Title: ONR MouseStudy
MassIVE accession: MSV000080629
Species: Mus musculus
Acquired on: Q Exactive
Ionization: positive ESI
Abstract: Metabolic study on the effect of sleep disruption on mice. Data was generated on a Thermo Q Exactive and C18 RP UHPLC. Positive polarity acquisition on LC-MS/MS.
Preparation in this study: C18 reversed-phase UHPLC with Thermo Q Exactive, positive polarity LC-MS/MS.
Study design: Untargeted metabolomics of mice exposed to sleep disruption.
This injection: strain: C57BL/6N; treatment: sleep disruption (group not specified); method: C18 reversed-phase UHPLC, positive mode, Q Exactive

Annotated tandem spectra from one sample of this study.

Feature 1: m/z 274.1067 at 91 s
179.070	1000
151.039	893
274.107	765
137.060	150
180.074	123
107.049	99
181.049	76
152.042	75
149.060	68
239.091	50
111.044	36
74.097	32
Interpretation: Fragments: 181.049 C9H9O4+, 179.070 C10H11O3+, 151.039 C8H7O3+, 107.049 C7H7O+. Formula C15H15NO4 ([M+H]+), rings plus double bonds: 9. No structure assigned.

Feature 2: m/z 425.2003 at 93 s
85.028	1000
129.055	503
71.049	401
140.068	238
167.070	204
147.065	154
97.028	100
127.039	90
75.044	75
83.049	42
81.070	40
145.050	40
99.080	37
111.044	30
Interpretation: Likely formula C18H32O11 ([M+H]+, ion C18H33O11+). Estimated probability 0.97.

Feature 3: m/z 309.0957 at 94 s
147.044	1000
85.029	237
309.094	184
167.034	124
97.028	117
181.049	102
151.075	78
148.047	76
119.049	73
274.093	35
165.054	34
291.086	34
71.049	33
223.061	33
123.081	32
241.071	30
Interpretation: The ion is C15H17O7+. Estimated probability 1.00.

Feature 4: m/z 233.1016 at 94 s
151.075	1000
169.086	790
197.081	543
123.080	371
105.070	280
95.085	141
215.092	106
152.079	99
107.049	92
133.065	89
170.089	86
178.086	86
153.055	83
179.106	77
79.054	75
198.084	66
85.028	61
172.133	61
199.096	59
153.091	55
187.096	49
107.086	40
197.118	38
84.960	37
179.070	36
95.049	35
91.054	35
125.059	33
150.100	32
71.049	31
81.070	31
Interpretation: Fragment formulas: 197.081 C10H13O4+, 169.086 C9H13O3+, 151.075 C9H11O2+. Likely formula C10H16O6 ([M+H]+, ion C10H17O6+). Estimated probability 0.96.

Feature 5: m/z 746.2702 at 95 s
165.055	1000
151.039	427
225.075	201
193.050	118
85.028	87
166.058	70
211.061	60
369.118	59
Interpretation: Peaks explained: 225.075 C11H13O5+, 165.055 C9H9O3+, 151.039 C8H7O3+. Likely formula C29H44O21 ([M+NH4]+, ion C29H48NO21+). Class: Prenol lipids. Estimated probability 0.97.

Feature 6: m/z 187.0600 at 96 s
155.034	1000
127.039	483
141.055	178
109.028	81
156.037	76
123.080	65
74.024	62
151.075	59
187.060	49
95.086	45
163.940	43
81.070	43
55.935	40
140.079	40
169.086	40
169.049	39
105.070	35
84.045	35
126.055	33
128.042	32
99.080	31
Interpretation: Fragment formulas: 155.034 C7H7O4+, 127.039 C6H7O3+. Likely formula C8H10O5 ([M+H]+, ion C8H11O5+). Estimated probability 0.95.
Candidates for C8H10O5 [M+H]+, with the chance of each: 5,6-dimethoxybenzene-1,2,4-triol, COc1c(O)cc(O)c(O)c1OC (0.08); 3,6-dimethoxybenzene-1,2,4-triol, COc1cc(O)c(OC)c(O)c1O (in silico) (0.07); 2,4-dimethoxybenzene-1,3,5-triol, COc1c(O)cc(O)c(OC)c1O (0.04); 4R-Talactone B, COC(=O)CC1=C(O)C(=O)OC1C (0.04); something else (0.77)

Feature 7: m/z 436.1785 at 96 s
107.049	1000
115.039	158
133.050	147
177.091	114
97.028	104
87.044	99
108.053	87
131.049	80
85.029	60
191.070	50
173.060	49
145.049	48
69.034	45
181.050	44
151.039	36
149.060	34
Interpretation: Fragment formulas: 133.050 C5H9O4+, 115.039 C5H7O3+, 107.049 C7H7O+, 97.028 C5H5O2+. Level 3: related to the [M+NH4]+ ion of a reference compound, CC(CCc1ccc(O)cc1)OC1OC(COC2OCC(O)(CO)C2O)C(O)C(O)C1O, with -C3H6 (-42.0470 Da). That gives C18H26O11 ([M+NH4]+). The scaffold is a hypothesis.

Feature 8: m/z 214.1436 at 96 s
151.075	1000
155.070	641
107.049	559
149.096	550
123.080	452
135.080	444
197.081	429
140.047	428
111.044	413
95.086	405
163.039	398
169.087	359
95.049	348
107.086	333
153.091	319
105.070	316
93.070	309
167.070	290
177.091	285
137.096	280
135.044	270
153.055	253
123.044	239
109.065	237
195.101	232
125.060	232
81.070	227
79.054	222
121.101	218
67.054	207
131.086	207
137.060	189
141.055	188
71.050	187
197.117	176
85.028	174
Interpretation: Assigned ions: 155.070 C8H11O3+, 151.075 C9H11O2+, 149.096 C10H13O+, 107.049 C7H7O+. Likely formula C11H16O3 ([M+NH4]+, ion C11H20NO3+). Estimated probability 1.00.
Candidates for C11H16O3 [M+NH4]+, with the chance of each: Loliolide, CC1(C)CC(O)CC2(C)OC(=O)C=C12 (0.46); 7R-hydroxymucidone, CC(C)Cc1ccc(C(C)O)oc1=O (0.05); something else (0.49)

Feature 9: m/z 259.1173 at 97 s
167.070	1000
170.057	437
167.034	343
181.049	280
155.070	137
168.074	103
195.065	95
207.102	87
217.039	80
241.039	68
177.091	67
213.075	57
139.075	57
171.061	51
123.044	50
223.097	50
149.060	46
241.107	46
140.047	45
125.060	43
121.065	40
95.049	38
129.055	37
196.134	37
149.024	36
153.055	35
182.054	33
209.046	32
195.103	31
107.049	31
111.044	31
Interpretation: Fragments: 181.049 C9H9O4+, 167.070 C9H11O3+. Likely formula C12H18O6 ([M+H]+, ion C12H19O6+). Estimated probability 0.93.

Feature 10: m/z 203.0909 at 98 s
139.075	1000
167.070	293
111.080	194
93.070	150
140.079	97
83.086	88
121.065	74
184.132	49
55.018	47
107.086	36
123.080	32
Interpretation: Main product ions: 167.070 C9H11O3+, 139.075 C8H11O2+, 111.080 C7H11O+. Likely formula C9H14O5 ([M+H]+, ion C9H15O5+). Estimated probability 0.87.

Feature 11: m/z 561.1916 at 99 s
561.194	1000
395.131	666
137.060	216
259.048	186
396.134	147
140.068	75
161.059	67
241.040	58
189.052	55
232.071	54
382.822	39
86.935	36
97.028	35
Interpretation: Fragments: 395.131 C17H24NaO9+, 189.052 C9H10NaO3+, 161.059 C10H9O2+. Likely formula C26H34O12 ([M+Na]+, ion C26H34NaO12+). Estimated probability 0.98.

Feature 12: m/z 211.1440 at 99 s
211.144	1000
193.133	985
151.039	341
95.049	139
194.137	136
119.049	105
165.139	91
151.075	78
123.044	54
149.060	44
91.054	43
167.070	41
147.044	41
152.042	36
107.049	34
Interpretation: Assigned ions: 193.133 C11H17N2O+, 95.049 C6H7O+. Likely formula C11H18N2O2 ([M+H]+, ion C11H19N2O2+). Estimated probability 0.99.
Candidates for C11H18N2O2 [M+H]+, with the chance of each: 8-(1H-imidazol-5-yl)octanoic acid, O=C(O)CCCCCCCc1cnc[nH]1 (0.26); something else (0.74)

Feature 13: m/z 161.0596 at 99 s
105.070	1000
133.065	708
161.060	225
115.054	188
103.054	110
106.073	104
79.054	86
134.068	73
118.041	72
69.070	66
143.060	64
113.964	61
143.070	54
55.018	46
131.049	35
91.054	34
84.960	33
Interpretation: The ion is C10H9O2+. Estimated probability 1.00.

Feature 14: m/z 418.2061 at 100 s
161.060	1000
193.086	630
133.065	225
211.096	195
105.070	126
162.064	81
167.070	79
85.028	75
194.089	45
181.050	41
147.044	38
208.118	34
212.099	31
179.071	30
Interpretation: Fragment formulas: 193.086 C11H13O3+, 161.060 C10H9O2+, 133.065 C9H9O+. Likely formula C19H28O9 ([M+NH4]+, ion C19H32NO9+). Class: Organooxygen compounds. Estimated probability 0.98.
Candidates for C19H28O9 [M+NH4]+, with the chance of each: CCOCC=Cc1cc(OC)c(OC2OC(CO)C(O)C(O)C2O)c(OC)c1 (0.30); CCOC1C(O)C(CO)OC(Oc2c(OC)cc(C=CCO)cc2OC)C1O (0.10); something else (0.60)

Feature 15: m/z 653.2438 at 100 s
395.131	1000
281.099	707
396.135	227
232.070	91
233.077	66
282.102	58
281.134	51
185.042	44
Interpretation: Fragments: 395.131 C17H24NaO9+, 281.099 C12H18NaO6+. Likely formula C29H42O15 ([M+Na]+, ion C29H42NaO15+). Class: Lignan glycosides. Estimated probability 0.98.

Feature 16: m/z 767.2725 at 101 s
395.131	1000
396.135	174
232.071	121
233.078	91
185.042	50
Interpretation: Assigned ions: 395.131 C17H24NaO9+, 233.078 C11H14NaO4+, 185.042 C6H10NaO5+. The ion is C34H48NaO18+. Estimated probability 0.98.

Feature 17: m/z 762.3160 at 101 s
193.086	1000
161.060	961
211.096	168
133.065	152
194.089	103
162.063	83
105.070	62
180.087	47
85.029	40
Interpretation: Fragments: 211.096 C11H15O4+, 193.086 C11H13O3+, 161.060 C10H9O2+, 133.065 C9H9O+. Likely formula C34H48O18 ([M+NH4]+, ion C34H52NO18+). Estimated probability 0.99.

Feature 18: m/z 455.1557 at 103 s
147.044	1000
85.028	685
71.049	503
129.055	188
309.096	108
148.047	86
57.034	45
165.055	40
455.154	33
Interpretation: Fragment formulas: 147.044 C9H7O2+, 129.055 C6H9O3+, 85.028 C4H5O2+, 71.049 C4H7O+. The ion is C21H27O11+. Estimated probability 1.00.
